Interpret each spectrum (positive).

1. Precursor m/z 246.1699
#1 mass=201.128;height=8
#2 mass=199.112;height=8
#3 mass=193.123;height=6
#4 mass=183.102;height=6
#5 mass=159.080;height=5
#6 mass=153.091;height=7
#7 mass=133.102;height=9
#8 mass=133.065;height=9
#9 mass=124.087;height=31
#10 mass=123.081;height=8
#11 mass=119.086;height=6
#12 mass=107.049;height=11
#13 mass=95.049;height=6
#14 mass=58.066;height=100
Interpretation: Ion formula C12H24NO4+; adduct and structure open. Eluted at 2.5 min.
Assigned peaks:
  m/z 95.049 C6H7O+ (loss of C6H17NO3)
  m/z 107.049 C7H7O+ (loss of C5H17NO3)
  m/z 119.086 C9H11+ (loss of C3H13NO4)
  m/z 123.081 C8H11O+ (loss of C4H13NO3)
  m/z 133.065 C9H9O+ (loss of C3H15NO3)
  m/z 133.102 C10H13+ (loss of C2H11NO4)
  m/z 153.091 C9H13O2+ (loss of C3H11NO2)
  m/z 183.102 C10H15O3+ (loss of C2H9NO)
  m/z 193.123 C12H17O2+ (loss of 2 H2O + NH3)

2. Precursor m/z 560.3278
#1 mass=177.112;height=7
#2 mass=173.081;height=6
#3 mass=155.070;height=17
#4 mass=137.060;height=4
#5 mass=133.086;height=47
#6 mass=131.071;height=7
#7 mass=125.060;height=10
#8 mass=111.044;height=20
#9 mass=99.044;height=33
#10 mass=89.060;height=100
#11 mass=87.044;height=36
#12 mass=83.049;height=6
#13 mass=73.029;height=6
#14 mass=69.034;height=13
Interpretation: Likely formula C24H46O13 ([M+NH4]+, ion C24H50NO13+). Eluted at 2.6 min.
Assigned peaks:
  m/z 69.034 C4H5O+
  m/z 73.029 C3H5O2+
  m/z 83.049 C5H7O+
  m/z 87.044 C4H7O2+
  m/z 89.060 C4H9O2+
  m/z 99.044 C5H7O2+
  m/z 111.044 C6H7O2+
  m/z 125.060 C7H9O2+
  m/z 131.071 C6H11O3+
  m/z 133.086 C6H13O3+
  m/z 137.060 C8H9O2+
  m/z 155.070 C8H11O3+
  m/z 173.081 C8H13O4+
  m/z 177.112 C8H17O4+

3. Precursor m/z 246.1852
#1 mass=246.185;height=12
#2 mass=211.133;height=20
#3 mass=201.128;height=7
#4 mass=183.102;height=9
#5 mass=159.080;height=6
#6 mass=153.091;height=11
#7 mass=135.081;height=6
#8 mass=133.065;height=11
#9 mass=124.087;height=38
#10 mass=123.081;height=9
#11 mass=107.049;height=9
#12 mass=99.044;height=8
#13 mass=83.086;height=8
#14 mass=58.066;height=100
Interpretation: Ion formula C16H24NO+; adduct and structure open. Eluted at 2.5 min.
Assigned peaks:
  m/z 58.066 C3H8N+ (loss of C13H16O)
  m/z 83.086 C6H11+ (loss of C10H13NO)
  m/z 107.049 C7H7O+ (loss of C9H17N)
  m/z 123.081 C8H11O+ (loss of C8H13N)
  m/z 133.065 C9H9O+ (loss of C7H15N)
  m/z 135.081 C9H11O+ (loss of C7H13N)
  m/z 159.080 C11H11O+ (loss of C5H13N)
  m/z 201.128 C14H17O+ (loss of C2H7N)
  m/z 246.185 C16H24NO+ precursor
Possible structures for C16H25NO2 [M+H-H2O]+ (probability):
  Desvenlafaxine, CN(C)CC(c1ccc(O)cc1)C1(O)CCCCC1, p=0.26
  COc1ccc(C(CN(C)C)C2(O)CCCC2)cc1, p=0.16
  Tramadol, COc1cccc(C2(O)CCCCC2CN(C)C)c1, p=0.04
  not listed, p=0.54

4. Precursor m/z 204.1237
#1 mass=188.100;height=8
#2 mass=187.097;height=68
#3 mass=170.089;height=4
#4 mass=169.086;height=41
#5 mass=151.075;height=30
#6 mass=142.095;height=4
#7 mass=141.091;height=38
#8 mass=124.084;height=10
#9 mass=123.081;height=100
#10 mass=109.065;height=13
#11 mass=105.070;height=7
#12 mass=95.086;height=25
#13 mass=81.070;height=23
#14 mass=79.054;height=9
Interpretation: Likely formula C9H14O4 ([M+NH4]+, ion C9H18NO4+). Eluted at 2.4 min.
Assigned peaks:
  m/z 79.054 C6H7+ (loss of C3H11NO4)
  m/z 81.070 C6H9+ (loss of C3H9NO4)
  m/z 95.086 C7H11+ (loss of C2H7NO4)
  m/z 105.070 C8H9+ (loss of CH9NO4)
  m/z 109.065 C7H9O+ (loss of C2H9NO3)
  m/z 123.081 C8H11O+ (loss of CH7NO3)
  m/z 141.091 C8H13O2+ (loss of CH5NO2)
  m/z 151.075 C9H11O2+ (loss of 2 H2O + NH3)
  m/z 169.086 C9H13O3+ (loss of H2O + NH3)
  m/z 187.097 C9H15O4+ (loss of NH3)

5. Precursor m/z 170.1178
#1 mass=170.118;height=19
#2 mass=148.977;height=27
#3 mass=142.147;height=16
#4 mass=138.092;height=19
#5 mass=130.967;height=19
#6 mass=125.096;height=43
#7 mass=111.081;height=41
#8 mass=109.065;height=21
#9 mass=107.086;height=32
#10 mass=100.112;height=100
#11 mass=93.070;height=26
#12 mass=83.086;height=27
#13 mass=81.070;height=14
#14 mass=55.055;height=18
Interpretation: Ion formula C9H16NO2+; adduct and structure open. Eluted at 2.5 min.
Assigned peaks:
  m/z 55.055 C4H7+ (loss of C5H9NO2)
  m/z 81.070 C6H9+ (loss of C3H7NO2)
  m/z 83.086 C6H11+ (loss of C3H5NO2)
  m/z 93.070 C7H9+ (loss of C2H7NO2)
  m/z 100.112 C6H14N+ (loss of C3H2O2)
  m/z 107.086 C8H11+ (loss of CH5NO2)
  m/z 109.065 C7H9O+ (loss of C2H7NO)
  m/z 111.081 C7H11O+ (loss of C2H5NO)
  m/z 125.096 C8H13O+ (loss of CH3NO)
  m/z 138.092 C8H12NO+ (loss of CH4O)
  m/z 170.118 C9H16NO2+ precursor

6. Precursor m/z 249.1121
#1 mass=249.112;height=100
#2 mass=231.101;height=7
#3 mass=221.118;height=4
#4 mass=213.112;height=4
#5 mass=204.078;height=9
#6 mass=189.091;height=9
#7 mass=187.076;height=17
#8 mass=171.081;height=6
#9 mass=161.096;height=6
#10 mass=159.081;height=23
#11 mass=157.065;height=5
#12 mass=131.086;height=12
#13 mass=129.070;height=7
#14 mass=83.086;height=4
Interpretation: Ion formula C14H17O4+; adduct and structure open. Eluted at 2.6 min.
Assigned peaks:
  m/z 83.086 C6H11+ (loss of C8H6O4)
  m/z 129.070 C10H9+ (loss of C4H8O4)
  m/z 131.086 C10H11+ (loss of C4H6O4)
  m/z 157.065 C11H9O+ (loss of C3H8O3)
  m/z 159.081 C11H11O+ (loss of C3H6O3)
  m/z 161.096 C11H13O+ (loss of C3H4O3)
  m/z 171.081 C12H11O+ (loss of C2H6O3)
  m/z 187.076 C12H11O2+ (loss of C2H6O2)
  m/z 189.091 C12H13O2+ (loss of C2H4O2)
  m/z 204.078 C12H12O3+•
  m/z 221.118 C13H17O3+ (loss of CO)
  m/z 231.101 C14H15O3+ (loss of H2O)
  m/z 249.112 C14H17O4+ precursor

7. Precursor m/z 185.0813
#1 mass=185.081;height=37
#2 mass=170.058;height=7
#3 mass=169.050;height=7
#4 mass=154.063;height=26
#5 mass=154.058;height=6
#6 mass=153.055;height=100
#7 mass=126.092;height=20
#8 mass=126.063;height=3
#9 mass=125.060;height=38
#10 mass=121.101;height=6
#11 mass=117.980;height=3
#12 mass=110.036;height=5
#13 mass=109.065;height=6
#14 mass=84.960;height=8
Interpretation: Likely formula C9H12O4 ([M+H]+, ion C9H13O4+). Eluted at 2.6 min.
Assigned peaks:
  m/z 109.065 C7H9O+ (loss of C2H4O3)
  m/z 125.060 C7H9O2+ (loss of C2H4O2)
  m/z 153.055 C8H9O3+ (loss of CH4O)
  m/z 154.063 C8H10O3+•
  m/z 169.050 C8H9O4+ (loss of CH4)
  m/z 185.081 C9H13O4+ precursor
Possible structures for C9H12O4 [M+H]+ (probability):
  2,4,5-trimethoxyphenol, COc1cc(OC)c(OC)cc1O, p=0.20
  3,4,5-Trimethoxyphenol, COc1cc(O)cc(OC)c1OC, p=0.08
  not listed, p=0.72

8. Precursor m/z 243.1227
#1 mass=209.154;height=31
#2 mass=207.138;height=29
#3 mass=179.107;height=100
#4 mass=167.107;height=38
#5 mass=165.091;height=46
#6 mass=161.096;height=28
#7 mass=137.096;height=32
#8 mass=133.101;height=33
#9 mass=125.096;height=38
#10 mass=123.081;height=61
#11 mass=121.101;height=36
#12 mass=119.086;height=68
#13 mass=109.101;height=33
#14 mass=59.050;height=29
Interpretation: Level 4: C12H18O5 | [M+H]+. Eluted at 2.7 min.
Assigned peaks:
  m/z 59.050 C3H7O+ (loss of C9H12O4)
  m/z 109.101 C8H13+ (loss of C4H6O5)
  m/z 119.086 C9H11+ (loss of C3H8O5)
  m/z 121.101 C9H13+ (loss of C3H6O5)
  m/z 123.081 C8H11O+ (loss of C4H8O4)
  m/z 125.096 C8H13O+ (loss of C4H6O4)
  m/z 133.101 C10H13+ (loss of C2H6O5)
  m/z 137.096 C9H13O+ (loss of C3H6O4)
  m/z 161.096 C11H13O+ (loss of CH6O4)
  m/z 165.091 C10H13O2+ (loss of C2H6O3)
  m/z 167.107 C10H15O2+ (loss of C2H4O3)
  m/z 179.107 C11H15O2+ (loss of CH2O2 + H2O)

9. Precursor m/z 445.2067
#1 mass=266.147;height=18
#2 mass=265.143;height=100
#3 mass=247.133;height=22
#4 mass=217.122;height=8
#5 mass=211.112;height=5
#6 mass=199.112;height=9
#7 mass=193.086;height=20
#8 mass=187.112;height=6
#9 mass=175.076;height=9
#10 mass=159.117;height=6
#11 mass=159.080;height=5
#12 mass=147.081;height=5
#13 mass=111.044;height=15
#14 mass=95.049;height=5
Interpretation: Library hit: C(=CC1(O)C2(C)COC1(C)CC(OC1OC(CO)C(O)C(O)C1O)C2)C(C)=CC(=O)O; C21H32O10; [M+H]+. Regioisomers cannot be ruled out by MS2. Eluted at 2.5 min.
Assigned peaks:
  m/z 95.049 C6H7O+
  m/z 111.044 C6H7O2+
  m/z 147.081 C10H11O+
  m/z 159.080 C11H11O+
  m/z 159.117 C12H15+
  m/z 175.076 C11H11O2+
  m/z 187.112 C13H15O+
  m/z 193.086 C11H13O3+
  m/z 199.112 C14H15O+
  m/z 211.112 C15H15O+
  m/z 217.122 C14H17O2+
  m/z 247.133 C15H19O3+ (loss of C6H14O7)
  m/z 265.143 C15H21O4+ (loss of C6H12O6)

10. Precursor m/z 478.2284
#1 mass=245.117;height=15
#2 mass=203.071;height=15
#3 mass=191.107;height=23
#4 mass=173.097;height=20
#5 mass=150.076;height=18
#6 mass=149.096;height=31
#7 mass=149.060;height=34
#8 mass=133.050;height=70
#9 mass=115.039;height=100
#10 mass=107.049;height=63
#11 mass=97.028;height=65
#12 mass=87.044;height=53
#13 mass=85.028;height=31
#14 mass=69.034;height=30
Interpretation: Ion formula C21H36NO11+; adduct and structure open. Class: Fatty Acyls. Eluted at 2.5 min.
Assigned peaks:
  m/z 69.034 C4H5O+
  m/z 85.028 C4H5O2+
  m/z 87.044 C4H7O2+
  m/z 97.028 C5H5O2+
  m/z 107.049 C7H7O+
  m/z 115.039 C5H7O3+
  m/z 133.050 C5H9O4+
  m/z 149.060 C9H9O2+
  m/z 149.096 C10H13O+
  m/z 150.076 C5H12NO4+
  m/z 173.097 C12H13O+
  m/z 191.107 C12H15O2+
  m/z 203.071 C12H11O3+
  m/z 245.117 C15H17O3+

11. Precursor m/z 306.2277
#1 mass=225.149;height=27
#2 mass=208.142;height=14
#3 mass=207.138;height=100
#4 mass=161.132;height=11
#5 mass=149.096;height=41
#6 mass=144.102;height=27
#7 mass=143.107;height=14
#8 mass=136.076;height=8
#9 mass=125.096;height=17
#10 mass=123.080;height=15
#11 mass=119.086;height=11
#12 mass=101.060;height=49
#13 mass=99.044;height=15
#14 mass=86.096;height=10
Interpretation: Ion formula C15H32NO5+; adduct and structure open. Eluted at 2.4 min.
Assigned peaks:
  m/z 99.044 C5H7O2+
  m/z 101.060 C5H9O2+
  m/z 119.086 C9H11+ (loss of C6H21NO5)
  m/z 123.080 C8H11O+ (loss of C7H21NO4)
  m/z 125.096 C8H13O+ (loss of C7H19NO4)
  m/z 143.107 C8H15O2+ (loss of C7H17NO3)
  m/z 149.096 C10H13O+ (loss of C5H19NO4)
  m/z 161.132 C12H17+ (loss of C3H15NO5)
  m/z 207.138 C13H19O2+ (loss of C2H13NO3)
  m/z 225.149 C13H21O3+ (loss of C2H11NO2)

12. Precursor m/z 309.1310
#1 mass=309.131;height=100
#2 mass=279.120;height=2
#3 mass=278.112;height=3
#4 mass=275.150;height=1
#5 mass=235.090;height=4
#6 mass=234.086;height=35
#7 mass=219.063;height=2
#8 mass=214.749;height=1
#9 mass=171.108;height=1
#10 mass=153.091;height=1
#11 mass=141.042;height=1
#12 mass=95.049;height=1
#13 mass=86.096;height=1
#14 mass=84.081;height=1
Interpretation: Likely formula C14H22O6 ([M+Na]+, ion C14H22NaO6+). Eluted at 2.6 min.
Assigned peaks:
  m/z 219.063 C10H12NaO4+ (loss of C4H10O2)
  m/z 234.086 C11H15NaO4+•
  m/z 279.120 C13H20NaO5+ (loss of CH2O)
  m/z 309.131 C14H22NaO6+ precursor
Possible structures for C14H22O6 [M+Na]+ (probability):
  COc1cc(CCCO)cc(OC)c1OC(CO)CO, p=0.48
  not listed, p=0.52

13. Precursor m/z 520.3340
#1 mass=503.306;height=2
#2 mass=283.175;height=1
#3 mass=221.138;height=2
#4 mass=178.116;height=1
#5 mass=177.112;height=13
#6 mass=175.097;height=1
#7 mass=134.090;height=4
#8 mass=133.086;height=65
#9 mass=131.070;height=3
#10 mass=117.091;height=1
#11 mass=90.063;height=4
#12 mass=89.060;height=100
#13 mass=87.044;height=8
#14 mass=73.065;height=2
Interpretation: C22H46O12, seen as [M+NH4]+. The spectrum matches undecaethylene glycol, C(O)COCCOCCOCCOCCOCCOCCOCCOCCOCCOCCO (MSI level 2). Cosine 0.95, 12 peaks. Eluted at 2.7 min.
Assigned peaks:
  m/z 73.065 C4H9O+
  m/z 87.044 C4H7O2+
  m/z 89.060 C4H9O2+ (piece *CCOCCO)
  m/z 131.070 C6H11O3+
  m/z 133.086 C6H13O3+ (piece *CCOCCOCCO)
  m/z 175.097 C8H15O4+
  m/z 177.112 C8H17O4+ (piece *CCOCCOCCOCCO)
  m/z 221.138 C10H21O5+ (piece *CCOCCOCCOCCOCCO)
  m/z 503.306 C22H47O12+ (loss of NH3)

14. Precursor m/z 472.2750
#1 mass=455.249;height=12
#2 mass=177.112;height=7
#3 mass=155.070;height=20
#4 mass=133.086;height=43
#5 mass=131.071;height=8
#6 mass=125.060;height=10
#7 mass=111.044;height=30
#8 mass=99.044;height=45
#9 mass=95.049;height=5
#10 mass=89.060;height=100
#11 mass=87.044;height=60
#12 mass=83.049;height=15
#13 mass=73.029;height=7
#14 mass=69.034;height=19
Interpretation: Likely formula C20H38O11 ([M+NH4]+, ion C20H42NO11+). Eluted at 2.5 min.
Assigned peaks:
  m/z 69.034 C4H5O+
  m/z 73.029 C3H5O2+
  m/z 83.049 C5H7O+
  m/z 87.044 C4H7O2+
  m/z 89.060 C4H9O2+
  m/z 95.049 C6H7O+
  m/z 99.044 C5H7O2+
  m/z 111.044 C6H7O2+
  m/z 125.060 C7H9O2+
  m/z 131.071 C6H11O3+
  m/z 133.086 C6H13O3+
  m/z 155.070 C8H11O3+
  m/z 177.112 C8H17O4+
  m/z 455.249 C20H39O11+ (loss of NH3)
Possible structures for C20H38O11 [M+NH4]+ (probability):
  OCCOCCOCCOCCOC1COC2C(OCCOCCOCCO)COC12 (in silico), p=0.12
  OCCOCCOCCOCCOC=COC=COCCOCCOCCOCCO (in silico), p=0.03
  not listed, p=0.85

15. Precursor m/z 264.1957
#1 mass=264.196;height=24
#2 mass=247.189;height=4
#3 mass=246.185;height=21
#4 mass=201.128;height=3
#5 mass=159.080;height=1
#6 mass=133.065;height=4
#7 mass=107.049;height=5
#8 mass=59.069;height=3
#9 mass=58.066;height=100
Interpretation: Putatively Desvenlafaxine (C16H25NO2, [M+H]+): CN(C)CC(c1ccc(O)cc1)C1(O)CCCCC1. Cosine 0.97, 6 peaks. Eluted at 2.5 min.
Assigned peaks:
  m/z 58.066 C3H8N+ dimethyliminium
  m/z 107.049 C7H7O+ (loss of C9H19NO)
  m/z 133.065 C9H9O+ (loss of C7H17NO)
  m/z 201.128 C14H17O+ (loss of C2H9NO)
  m/z 246.185 C16H24NO+ (loss of H2O)
  m/z 264.196 C16H26NO2+ precursor

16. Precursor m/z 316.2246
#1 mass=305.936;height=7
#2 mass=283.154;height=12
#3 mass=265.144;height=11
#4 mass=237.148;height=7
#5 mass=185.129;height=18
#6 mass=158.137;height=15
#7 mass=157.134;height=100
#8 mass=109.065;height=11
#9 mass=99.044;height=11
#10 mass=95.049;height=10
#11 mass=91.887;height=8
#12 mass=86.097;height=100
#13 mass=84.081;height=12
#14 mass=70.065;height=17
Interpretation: Likely formula C15H29N3O4 ([M+H]+, ion C15H30N3O4+). Eluted at 2.5 min.
Assigned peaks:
  m/z 70.065 C4H8N+
  m/z 84.081 C5H10N+
  m/z 86.097 C5H12N+
  m/z 95.049 C6H7O+
  m/z 99.044 C5H7O2+
  m/z 109.065 C7H9O+
  m/z 157.134 C8H17N2O+ (loss of C7H13NO3)
  m/z 185.129 C9H17N2O2+ (loss of C6H13NO2)
  m/z 237.148 C14H21O3+ (loss of CH9N3O)
Possible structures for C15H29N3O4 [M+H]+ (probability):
  Ala-Ile-Ile, CCC(C)C(NC(=O)C(NC(=O)C(C)N)C(C)CC)C(=O)O, p=0.08
  Ala-Ile-Leu, CCC(C)C(NC(=O)C(C)N)C(=O)NC(CC(C)C)C(=O)O, p=0.06
  Ala-Leu-Ile, CCC(C)C(NC(=O)C(CC(C)C)NC(=O)C(C)N)C(=O)O, p=0.05
  Ala-Leu-Leu, CC(C)CC(NC(=O)C(CC(C)C)NC(=O)C(C)N)C(=O)O, p=0.03
  not listed, p=0.78

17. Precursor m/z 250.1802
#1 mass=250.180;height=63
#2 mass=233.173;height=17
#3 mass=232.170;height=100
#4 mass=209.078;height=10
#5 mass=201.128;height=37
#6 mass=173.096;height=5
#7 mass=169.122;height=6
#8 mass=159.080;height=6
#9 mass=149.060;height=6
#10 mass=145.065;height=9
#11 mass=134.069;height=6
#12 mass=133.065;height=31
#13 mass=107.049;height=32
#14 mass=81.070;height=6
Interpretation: N,O-Didesvenlafaxine, C15H23NO2, [M+H]+, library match (level 2). SMILES CNCC(c1ccc(O)cc1)C1(O)CCCCC1 A positional isomer or stereoisomer could give the same spectrum. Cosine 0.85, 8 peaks. Eluted at 2.4 min.
Assigned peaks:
  m/z 81.070 C6H9+ (loss of C9H15NO2)
  m/z 107.049 C7H7O+ (loss of C8H17NO)
  m/z 133.065 C9H9O+ (loss of C6H15NO)
  m/z 173.096 C12H13O+ (loss of C3H11NO)
  m/z 201.128 C14H17O+ (loss of CH7NO)
  m/z 232.170 C15H22NO+ (loss of H2O)
  m/z 250.180 C15H24NO2+ precursor

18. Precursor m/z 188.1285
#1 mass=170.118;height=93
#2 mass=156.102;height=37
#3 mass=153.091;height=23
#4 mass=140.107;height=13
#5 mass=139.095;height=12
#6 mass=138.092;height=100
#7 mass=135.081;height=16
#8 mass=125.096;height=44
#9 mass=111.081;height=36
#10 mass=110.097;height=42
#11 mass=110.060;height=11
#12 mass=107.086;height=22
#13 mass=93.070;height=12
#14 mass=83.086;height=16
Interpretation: Ion formula C9H18NO3+; adduct and structure open. Eluted at 2.5 min.
Assigned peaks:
  m/z 83.086 C6H11+ (loss of C3H7NO3)
  m/z 93.070 C7H9+ (loss of C2H9NO3)
  m/z 107.086 C8H11+ (loss of CH7NO3)
  m/z 110.060 C6H8NO+ (loss of C3H10O2)
  m/z 110.097 C7H12N+ (loss of C2H6O3)
  m/z 111.081 C7H11O+ (loss of C2H7NO2)
  m/z 125.096 C8H13O+ (loss of CH5NO2)
  m/z 135.081 C9H11O+ (loss of 2 H2O + NH3)
  m/z 138.092 C8H12NO+ (loss of CH6O2)
  m/z 140.107 C8H14NO+ (loss of CH4O2)
  m/z 153.091 C9H13O2+ (loss of H2O + NH3)
  m/z 156.102 C8H14NO2+ (loss of CH4O)
  m/z 170.118 C9H16NO2+ (loss of H2O)

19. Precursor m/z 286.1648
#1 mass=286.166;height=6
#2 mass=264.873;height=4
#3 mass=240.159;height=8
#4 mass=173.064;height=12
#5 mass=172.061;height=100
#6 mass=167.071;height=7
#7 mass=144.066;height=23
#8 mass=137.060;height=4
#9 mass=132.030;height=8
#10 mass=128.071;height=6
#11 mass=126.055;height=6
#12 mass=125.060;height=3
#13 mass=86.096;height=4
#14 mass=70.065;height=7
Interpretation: Likely formula C14H23NO5 ([M+H]+, ion C14H24NO5+). Class: Carboxylic acids and derivatives. Eluted at 2.5 min.
Assigned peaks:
  m/z 70.065 C4H8N+
  m/z 126.055 C6H8NO2+ (loss of C8H16O3)
  m/z 128.071 C6H10NO2+ (loss of C8H14O3)
  m/z 132.030 C4H6NO4+ (loss of C10H18O)
  m/z 144.066 C6H10NO3+ (loss of C8H14O2)
  m/z 167.071 C9H11O3+ (loss of C5H13NO2)
  m/z 172.061 C7H10NO4+ (loss of C7H14O)
  m/z 240.159 C13H22NO3+ (loss of CH2O2)
  m/z 286.166 C14H24NO5+ precursor

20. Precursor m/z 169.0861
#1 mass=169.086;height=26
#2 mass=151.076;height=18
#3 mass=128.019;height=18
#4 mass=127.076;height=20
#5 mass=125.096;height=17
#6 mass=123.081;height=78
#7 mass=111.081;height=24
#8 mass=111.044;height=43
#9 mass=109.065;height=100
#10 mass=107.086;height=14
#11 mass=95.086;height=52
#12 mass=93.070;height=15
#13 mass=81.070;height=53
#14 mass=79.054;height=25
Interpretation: Likely formula C9H12O3 ([M+H]+, ion C9H13O3+). Eluted at 2.5 min.
Assigned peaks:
  m/z 79.054 C6H7+ (loss of C3H6O3)
  m/z 81.070 C6H9+ (loss of C3H4O3)
  m/z 93.070 C7H9+ (loss of C2H4O3)
  m/z 95.086 C7H11+ (loss of C2H2O3)
  m/z 107.086 C8H11+ (loss of CH2O3)
  m/z 109.065 C7H9O+ (loss of C2H4O2)
  m/z 111.044 C6H7O2+ (loss of C3H6O)
  m/z 111.081 C7H11O+ (loss of C2H2O2)
  m/z 123.081 C8H11O+ (loss of CH2O2)
  m/z 125.096 C8H13O+ (loss of CO2)
  m/z 127.076 C7H11O2+ (loss of C2H2O)
  m/z 151.076 C9H11O2+ (loss of H2O)
  m/z 169.086 C9H13O3+ precursor
Possible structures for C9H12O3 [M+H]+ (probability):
  3-methyl-2-(3-oxobutyl)-2H-furan-5-one, CC(=O)CCC1OC(=O)C=C1C, p=0.24
  CC(=O)CCC1=C(C)COC1=O (in silico), p=0.08
  3,5-dimethyl-5-(2-oxopropyl)furan-2-one, CC(=O)CC1(C)C=C(C)C(=O)O1, p=0.05
  2-(3-oxobutyl)cyclopentane-1,3-dione, CC(=O)CCC1C(=O)CCC1=O, p=0.03
  not listed, p=0.60
